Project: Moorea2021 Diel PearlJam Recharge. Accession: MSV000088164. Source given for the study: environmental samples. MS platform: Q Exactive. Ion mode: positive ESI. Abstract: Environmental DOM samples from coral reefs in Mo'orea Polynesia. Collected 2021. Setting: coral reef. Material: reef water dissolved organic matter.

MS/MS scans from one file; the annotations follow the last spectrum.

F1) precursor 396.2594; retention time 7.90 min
[217.1073;100 [C10H17O5+ loss of C8H21NO3]  155.0704;70 [C8H11O3+]  163.1330;66 [C8H19O3+]  173.0810;53 [C8H13O4+]  89.0599;45 [C4H9O2+]  261.1335;32  111.0441;24 [C6H7O2+]  107.0704;22 [C4H11O3+]  145.1224;18 [C8H17O2+]  199.0964;7 [C10H15O4+ loss of C8H23NO4]  101.0961;6 [C6H13O+]  129.0547;6 [C6H9O3+]  255.1593;4  157.0860;4 [C8H13O3+]  83.0493;4 [C5H7O+]  317.1968;4  101.0598;3  83.0858;3  127.0756;2  379.2317;2]
F2) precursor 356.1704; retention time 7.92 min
[149.0599;100 [C9H9O2+]  173.0811;33 [C8H13O4+ loss of C9H13NO3]  105.0336;25 [C7H5O+]  211.0966;5 [C11H15O4+ loss of C6H11NO3]  155.0704;5 [C8H11O3+]  111.0443;3]
F3) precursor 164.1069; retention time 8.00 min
[164.1071;100 [C10H14NO+ precursor]  119.0493;57 [C8H7O+ loss of C2H7N]  106.0369;23  105.0336;10 [C7H5O+ loss of C3H9N]  93.0699;8 [C7H9+ loss of C3H5NO]  109.0650;3 [C7H9O+ loss of C3H5N]  100.0242;2  91.0544;2  98.9485;1]
F4) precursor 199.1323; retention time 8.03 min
[199.1329;100 [C11H19O3+ precursor]  109.1013;30 [C8H13+ loss of C3H6O3]  170.1778;11  121.1015;9 [C9H13+ loss of C2H6O3]  81.0702;7 [C6H9+ loss of C5H10O3]  141.1383;6  95.0857;5 [C7H11+ loss of C4H8O3]  83.0857;4 [C6H11+ loss of C5H8O3]  107.0857;4 [C8H11+ loss of C3H8O3]  93.0700;4 [C7H9+ loss of C4H10O3]  111.0803;3 [C7H11O+ loss of C4H8O2]  125.0023;3  139.1117;3 [C9H15O+ loss of C2H4O2]  181.1226;3 [C11H17O2+ loss of H2O]  119.0854;3 [C9H11+ loss of C2H8O3]  79.0547;2 [C6H7+ loss of C5H12O3]  85.0645;2 [C5H9O+ loss of C6H10O2]  91.0543;2 [C7H7+ loss of C4H12O3]  99.0442;2 [C5H7O2+ loss of C6H12O]  137.0964;2 [C9H13O+ loss of C2H6O2]  149.0966;2 [C10H13O+ loss of CH6O2]  182.1260;2  125.0960;2 [C8H13O+ loss of C3H6O2]  111.0439;2 [C6H7O2+ loss of C5H12O]  167.1059;2 [C10H15O2+ loss of CH4O]  100.0756;2  173.1177;2 [C9H17O3+ loss of C2H2]  157.1016;2  109.0652;2 [C7H9O+ loss of C4H10O2]  97.0647;2 [C6H9O+ loss of C5H10O2]  158.0029;2  113.0957;2 [C7H13O+ loss of C4H6O2]  181.1013;1  163.1114;1 [C11H15O+ loss of 2 H2O]  106.9917;1  123.0805;1 [C8H11O+ loss of C3H8O2]]
F5) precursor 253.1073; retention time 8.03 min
[149.0598;100 [C9H9O2+ loss of C4H8O3]  87.0442;33 [C4H7O2+ loss of C9H10O3]  105.0336;24 [C7H5O+ loss of C6H12O4]  207.1381;11  85.0650;8 [C5H9O+ loss of C8H8O4]  197.0809;6 [C10H13O4+ loss of C3H4O]  221.1173;6  107.0855;4 [C8H11+ loss of C5H6O5]  113.0597;4 [C6H9O2+ loss of C7H8O3]  179.0705;3  109.0649;3  159.1171;3  141.0546;3  235.1690;3  127.0754;2  95.0492;2  133.1016;2  119.0856;2  81.0701;2  95.0857;2  217.1586;2]
F6) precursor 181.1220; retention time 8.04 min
[181.1225;100 [C11H17O2+ precursor]  135.1169;22 [C10H15+ loss of CH2O2]  163.1119;18 [C11H15O+ loss of H2O]  107.0856;11 [C8H11+ loss of C3H6O2]  121.1013;9 [C9H13+ loss of C2H4O2]  95.0856;5 [C7H11+ loss of C4H6O2]  145.1013;5 [C11H13+ loss of 2 H2O]  93.0700;5 [C7H9+ loss of C4H8O2]  139.0754;5 [C8H11O2+ loss of C3H6]  123.0805;3 [C8H11O+ loss of C3H6O]  125.0598;2 [C7H9O2+ loss of C4H8]  81.0701;2 [C6H9+ loss of C5H8O2]  119.0857;2 [C9H11+ loss of C2H6O2]  109.1014;2 [C8H13+ loss of C3H4O2]  111.9684;1  79.0544;1 [C6H7+ loss of C5H10O2]  137.1326;1 [C10H17+ loss of CO2]  153.1275;1 [C10H17O+ loss of CO]  121.0649;1 [C8H9O+ loss of C3H8O]  97.0649;1 [C6H9O+ loss of C5H8O]  85.0286;1  91.0544;1 [C7H7+ loss of C4H10O2]  95.0491;1  105.0696;1 [C8H9+ loss of C3H8O2]  135.0804;1  123.1171;1  111.0443;1 [C6H7O2+ loss of C5H10]  137.0962;1  111.0802;1  149.0964;1]
F7) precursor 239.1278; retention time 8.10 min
[105.0336;100 [C7H5O+ loss of C6H14O3]  163.0756;93 [C10H11O2+ loss of C3H8O2]  221.1541;16  139.0755;13 [C8H11O2+ loss of C5H8O2]  179.1070;10 [C11H15O2+ loss of C2H4O2]  83.0857;7 [C6H11+ loss of C7H8O4]  133.1012;5 [C10H13+ loss of C3H6O4]  175.1482;5  193.1585;5  161.1329;5 [C12H17+ loss of CH2O4]  203.1438;4  95.0491;4 [C6H7O+ loss of C7H12O3]  239.1252;4 [C13H19O4+ precursor]  119.0856;3  135.1167;3  179.1419;3  107.0856;3  117.0910;3  121.1015;3  105.0700;3  109.1014;2  91.0544;2  95.0856;2  139.0391;2  194.1450;2  123.0442;2  93.0701;2  81.0702;2]
F8) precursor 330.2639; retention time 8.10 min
[235.1696;100 [C15H23O2+ loss of C3H13NO2]  217.1590;88 [C15H21O+ loss of C3H15NO3]  159.1171;80 [C12H15+ loss of C6H21NO4]  173.1327;62 [C13H17+ loss of C5H19NO4]  199.1482;57 [C15H19+ loss of C3H17NO4]  253.1801;42 [C15H25O3+ loss of C3H11NO]  157.1015;31 [C12H13+ loss of C6H23NO4]  147.1170;22 [C11H15+ loss of C7H21NO4]  161.0960;22 [C11H13O+ loss of C7H23NO3]  187.1481;19  119.0857;18 [C9H11+]  177.1271;17 [C12H17O+ loss of C6H19NO3]  133.1017;17 [C10H13+ loss of C8H23NO4]  161.1326;15 [C12H17+ loss of C6H19NO4]  143.0857;14 [C11H11+ loss of C7H25NO4]  149.1324;13 [C11H17+ loss of C7H19NO4]  81.0701;13 [C6H9+]  95.0856;13 [C7H11+]  107.0858;13 [C8H11+]  105.0701;11 [C8H9+]  121.1014;11 [C9H13+]  205.1594;11  209.1540;10  281.1376;9  145.1013;8 [C11H13+ loss of C7H23NO4]  189.1640;8  123.0807;8 [C8H11O+]  111.0807;8 [C7H11O+]  175.1122;8 [C12H15O+ loss of C6H21NO3]  109.1014;8 [C8H13+]  93.0700;7 [C7H9+]  135.1166;7 [C10H15+ loss of C8H21NO4]  295.1907;7  83.0493;7 [C5H7O+]  157.0873;7  123.1167;7 [C9H15+]]
F9) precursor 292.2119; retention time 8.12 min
[199.1329;100 [C11H19O3+ loss of C3H11NO2]  95.0856;22 [C7H11+ loss of C7H19NO5]  109.1013;11 [C8H13+ loss of C6H17NO5]  155.1070;4 [C9H15O2+ loss of C5H15NO3]  103.0755;4 [C5H11O2+ loss of C9H19NO3]  215.1281;4]
F10) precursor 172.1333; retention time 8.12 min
[109.1013;100 [C8H13+ loss of CH5NO2]  155.1068;19 [C9H15O2+ loss of NH3]  119.0857;8 [C9H11+ loss of 2 H2O + NH3]  95.0856;7 [C7H11+ loss of C2H7NO2]  137.0962;7 [C9H13O+ loss of H2O + NH3]  81.0701;5 [C6H9+ loss of C3H9NO2]  83.0857;5 [C6H11+ loss of C3H7NO2]  111.0806;4  91.0543;3  172.1334;3 [C9H18NO2+ precursor]  93.0700;3  85.0649;2]
F11) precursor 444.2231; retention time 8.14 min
[149.0599;100 [C9H9O2+]  105.0336;25 [C7H5O+]  155.0704;16 [C8H11O3+]  217.1072;12 [C10H17O5+]  211.0966;10 [C11H15O4+]  173.0810;10 [C8H13O4+]  261.1335;9 [C12H21O6+ loss of C9H13NO3]  111.0442;5 [C6H7O2+]  365.1604;2]
F12) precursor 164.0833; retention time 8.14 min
[149.0599;100 [C9H9O2+ loss of CH3]  164.0834;54 [C10H12O2+ precursor]  131.0493;39 [C9H7O+ loss of CH5O]  104.0622;38 [C8H8+•]  132.0574;25 [C9H8O+•]  133.0648;25 [C9H9O+ loss of CH3O]  121.0649;24 [C8H9O+ loss of C2H3O]  103.0543;7 [C8H7+ loss of C2H5O2]  147.0806;6 [C10H11O+ loss of HO]  106.0369;4  93.0700;4 [C7H9+ loss of C3H3O2]  119.0492;3  91.0543;3  105.0701;2  105.0336;2]
F13) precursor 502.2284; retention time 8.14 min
[281.1022;100 [C14H17O6+]  187.0966;45 [C9H15O4+]  453.1758;38 [C22H29O10+ loss of CH7NO]  155.0704;35 [C8H11O3+]  237.0761;21 [C12H13O5+]  193.0497;20 [C10H9O4+]  111.0441;13 [C6H7O2+]  207.0652;10 [C11H11O4+]  149.0236;9 [C8H5O3+]  115.0753;8 [C6H11O2+]  409.1490;6 [C20H25O9+ loss of C3H11NO2]  255.0871;5 [C12H15O6+]  129.0545;5 [C6H9O3+]  423.1643;5 [C21H27O9+ loss of C2H9NO2]  163.0392;5 [C9H7O3+]  143.0702;4  83.0494;4  161.0812;4  89.0597;3  127.0754;3  99.0438;2]
F14) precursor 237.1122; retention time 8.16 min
[115.0755;100 [C6H11O2+ loss of C7H6O2]  192.1384;66  97.0649;52 [C6H9O+ loss of C7H8O3]  105.0336;50 [C7H5O+ loss of C6H12O3]  163.0755;37 [C10H11O2+ loss of C3H6O2]  119.0492;20 [C8H7O+ loss of C5H10O3]  149.0235;15 [C8H5O3+ loss of C5H12O]  75.0443;7 [C3H7O2+ loss of C10H10O2]  87.0807;4 [C5H11O+ loss of C8H6O3]  89.0598;4 [C4H9O2+ loss of C9H8O2]  219.1384;4  177.1276;3  95.0492;3  79.0546;3  191.1432;3  195.0807;3  91.0544;2  173.1326;2  133.1010;2]
F15) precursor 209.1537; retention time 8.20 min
[209.1541;100 [C13H21O2+ precursor]  173.1327;98 [C13H17+ loss of 2 H2O]  133.1013;95 [C10H13+ loss of C3H8O2]  99.0441;82 [C5H7O2+ loss of C8H14]  191.1434;71 [C13H19O+ loss of H2O]  131.0857;52 [C10H11+ loss of C3H10O2]  151.1120;51 [C10H15O+ loss of C3H6O]  107.0857;36 [C8H11+ loss of C5H10O2]  149.1328;33 [C11H17+ loss of C2H4O2]  105.0698;33 [C8H9+ loss of C5H12O2]  121.1014;28 [C9H13+ loss of C4H8O2]  123.0803;28 [C8H11O+ loss of C5H10O]  93.0700;28 [C7H9+ loss of C6H12O2]  109.0649;28 [C7H9O+ loss of C6H12O]  163.1483;27 [C12H19+ loss of CH2O2]  147.1167;27 [C11H15+ loss of C2H6O2]  149.0960;25 [C10H13O+ loss of C3H8O]  81.0701;24 [C6H9+ loss of C7H12O2]  109.1015;22 [C8H13+ loss of C5H8O2]  95.0854;21 [C7H11+ loss of C6H10O2]  123.1167;20 [C9H15+ loss of C4H6O2]  163.0391;20  181.0645;18  135.0803;18 [C9H11O+ loss of C4H10O]  91.0543;17 [C7H7+ loss of C6H14O2]  137.0962;16 [C9H13O+ loss of C4H8O]  84.9599;16  145.1011;15 [C11H13+ loss of C2H8O2]  79.0544;14 [C6H7+ loss of C7H14O2]  111.0805;14 [C7H11O+ loss of C6H10O]  135.1169;13 [C10H15+ loss of C3H6O2]  149.0233;13  85.0649;13 [C5H9O+ loss of C8H12O]  121.0650;12 [C8H9O+ loss of C5H12O]  163.1115;12 [C11H15O+ loss of C2H6O]  127.0754;11 [C7H11O2+ loss of C6H10]]
F16) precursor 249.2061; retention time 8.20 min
[115.1118;100 [C7H15O+ loss of C6H14O3]  173.1537;85 [C10H21O2+ loss of C3H8O2]  117.0911;75 [C6H13O2+ loss of C7H16O2]  97.1013;18 [C7H13+ loss of C6H16O4]  249.2061;8 [C13H29O4+ precursor]  111.0441;7  115.0753;5 [C6H11O2+ loss of C7H18O2]  101.0962;4  143.0704;3  231.1384;3  99.0806;3  187.0967;3  155.0702;3  161.0808;2  217.1067;2  75.0445;2  173.0808;2  145.1011;2]
F17) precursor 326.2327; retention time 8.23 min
[294.2067;100 [C17H28NO3+ loss of CH4O]  149.1328;65 [C11H17+ loss of C7H15NO4]  266.2119;38 [C16H28NO2+ loss of C2H4O2]  184.1698;32 [C11H22NO+ loss of C7H10O3]  193.0263;20  157.0498;19 [C7H9O4+ loss of C11H23N]  167.1433;17 [C11H19O+ loss of C7H13NO3]  309.1700;14  172.1334;12 [C9H18NO2+ loss of C9H14O2]  291.1595;11  263.1649;10 [C16H23O3+ loss of C2H9NO]  276.1955;10 [C17H26NO2+ loss of CH6O2]  149.0962;9 [C10H13O+ loss of C8H19NO3]  91.0544;9 [C7H7+]  107.0858;9 [C8H11+]  97.0650;9 [C6H9O+]  83.0495;8 [C5H7O+]  109.1012;8 [C8H13+]  81.0702;8 [C6H9+]  95.0856;8 [C7H11+]  294.1735;7  249.1471;7  99.0807;6 [C6H11O+]  111.0441;6 [C6H7O2+]  273.1856;6 [C18H25O2+ loss of 2 H2O + NH3]  277.1437;5  154.1233;5 [C9H16NO+ loss of C9H16O3]  189.0909;5  309.2032;5  93.0700;5 [C7H9+]  147.1162;5 [C11H15+ loss of C7H17NO4]  191.1061;5  121.1014;5 [C9H13+]  100.0835;5  133.1015;5 [C10H13+ loss of C8H19NO4]  119.0857;5 [C9H11+]]
F18) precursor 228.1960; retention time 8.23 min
[95.0856;100 [C7H11+ loss of C6H15NO2]  155.0073;77  175.1483;74 [C13H19+ loss of 2 H2O + NH3]  109.1013;62 [C8H13+ loss of C5H13NO2]  81.0701;39 [C6H9+ loss of C7H17NO2]  83.0858;35 [C6H11+ loss of C7H15NO2]  193.1589;28 [C13H21O+ loss of H2O + NH3]  97.1013;23 [C7H13+ loss of C6H13NO2]  133.1012;23 [C10H13+ loss of C3H13NO2]  119.0856;18 [C9H11+ loss of C4H15NO2]  147.1171;14 [C11H15+ loss of C2H11NO2]  228.1962;13 [C13H26NO2+ precursor]  151.1483;13 [C11H19+ loss of C2H7NO2]  93.0701;12 [C7H9+ loss of C6H17NO2]  101.1156;12  100.1121;12 [C6H14N+ loss of C7H12O2]  111.0807;11 [C7H11O+ loss of C6H15NO]  211.1696;10 [C13H23O2+ loss of NH3]  107.0856;9 [C8H11+ loss of C5H15NO2]  137.0963;9  105.0701;9 [C8H9+ loss of C5H17NO2]  123.1168;9 [C9H15+ loss of C4H11NO2]  97.0650;9 [C6H9O+ loss of C7H17NO]  149.1333;7 [C11H17+ loss of C2H9NO2]  135.1167;7 [C10H15+ loss of C3H11NO2]  91.0541;7 [C7H7+ loss of C6H19NO2]  121.1015;6 [C9H13+ loss of C4H13NO2]  210.1708;5  85.0648;5 [C5H9O+ loss of C8H17NO]  123.0808;5 [C8H11O+ loss of C5H15NO]  79.0544;5 [C6H7+ loss of C7H19NO2]  151.1115;4 [C10H15O+ loss of C3H11NO]  99.0804;4 [C6H11O+ loss of C7H15NO]  168.0809;4  111.1166;4  163.9648;3]

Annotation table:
F1 (396.2594): Likely formula C18H34O8 ([M+NH4]+, ion C18H38NO8+). (p = 1.00).
Chance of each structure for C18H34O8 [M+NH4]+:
CCCCOCCOCCOC(=O)CCCCC(=O)OCCOCCO (in silico) (0.19)
other (0.81)
F2 (356.1704): Ion formula C17H26NO7+; adduct and structure open. Class: Benzene and substituted derivatives. (p = 1.00)
F3 (164.1069): Ion formula C10H14NO+; adduct and structure open. Class: Benzene and substituted derivatives. (p = 1.00)
F4 (199.1323): Ion formula C11H19O3+; adduct and structure open. (p = 1.00)
F5 (253.1073): Likely formula C13H16O5 ([M+H]+, ion C13H17O5+). Class: Benzene and substituted derivatives.
Chance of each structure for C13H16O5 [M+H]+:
2-(2-acetyloxyethoxy)ethyl benzoate, CC(=O)OCCOCCOC(=O)c1ccccc1 (in silico) (0.17)
2-hydroxyethyl 2-(2-phenyl-1,3-dioxolan-2-yl)acetate, O=C(CC1(c2ccccc2)OCCO1)OCCO (0.05)
other (0.78)
F6 (181.1220): Dihydroactinidiolide, C11H16O2, [M+H]+, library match (level 2). SMILES CC1(C)CCCC2(C)OC(=O)C=C12. Belongs to Benzofurans.
F7 (239.1278): Likely formula C13H18O4 ([M+H]+, ion C13H19O4+). Class: Benzene and substituted derivatives.
F8 (330.2639): Likely formula C18H32O4 ([M+NH4]+, ion C18H36NO4+). (p = 0.90)
F9 (292.2119): Ion formula C14H30NO5+; adduct and structure open. Class: Fatty Acyls.
F10 (172.1333): Ion formula C9H18NO2+; adduct and structure open.
F11 (444.2231): Likely formula C21H30O9 ([M+NH4]+, ion C21H34NO9+). Class: Benzene and substituted derivatives.
Chance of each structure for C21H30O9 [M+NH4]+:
O=C(CCCCC(=O)OCCOCCOC(=O)c1ccccc1)OCCOCCO (in silico) (0.13)
O=C(O)CCCCC(=O)OCCOCCOCCOCCOC(=O)c1ccccc1 (0.08)
other (0.79)
F12 (164.0833): Formula only (level 4): ion C10H12O2+; adduct uncertain.
F13 (502.2284): Likely formula C23H32O11 ([M+NH4]+, ion C23H36NO11+). Class: Carboxylic acids and derivatives. (p = 0.91)
F14 (237.1122): Likely formula C13H16O4 ([M+H]+, ion C13H17O4+). Class: Benzene and substituted derivatives. (p = 0.98)
F15 (209.1537): Ion formula C13H21O2+; adduct and structure open.
F16 (249.2061): Likely formula C13H28O4 ([M+H]+, ion C13H29O4+). Class: Organooxygen compounds.
F17 (326.2327): Ion formula C18H32NO4+; adduct and structure open.
F18 (228.1960): Likely formula C13H25NO2 ([M+H]+, ion C13H26NO2+). Class: Fatty Acyls.
Chance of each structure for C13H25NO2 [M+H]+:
13-aminotridec-8-enoic acid, NCCCCC=CCCCCCCC(=O)O (0.39)
other (0.61)
